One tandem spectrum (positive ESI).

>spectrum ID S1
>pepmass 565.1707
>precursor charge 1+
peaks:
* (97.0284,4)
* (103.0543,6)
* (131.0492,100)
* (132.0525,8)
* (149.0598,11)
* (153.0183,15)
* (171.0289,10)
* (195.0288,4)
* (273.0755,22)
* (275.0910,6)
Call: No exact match. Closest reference: a known compound, O=C(C=Cc1ccc(O)cc1)OC1C(Oc2cc(O)c3c(c2)OC(c2ccc(O)cc2)CC3=O)OC(CO)C(O)C1O ([M+H]+ 581.1654), shifted by -15.9949 (-O). That gives C30H28O11 ([M+H]+). Likely change: one oxygen fewer (a deoxy form). Treat the relationship as a lead only. Eluted at 251 s.
Peak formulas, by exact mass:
- 275.0910 C15H15O5+
- 273.0755 C15H13O5+
- 195.0288 C9H7O5+
- 171.0289 C7H7O5+
- 153.0183 C7H5O4+
- 149.0598 C9H9O2+
- 131.0492 C9H7O+
- 103.0543 C8H7+

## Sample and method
Source: Mus musculus
Mass spectrometer: Q Exactive
Preparation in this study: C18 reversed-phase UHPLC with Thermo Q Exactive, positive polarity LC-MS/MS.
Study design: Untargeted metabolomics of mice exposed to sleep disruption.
Strain: C57BL/6N
Treatment: sleep disruption (group not specified)
Method: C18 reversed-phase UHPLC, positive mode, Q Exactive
Study: ONR MouseStudy
Accession: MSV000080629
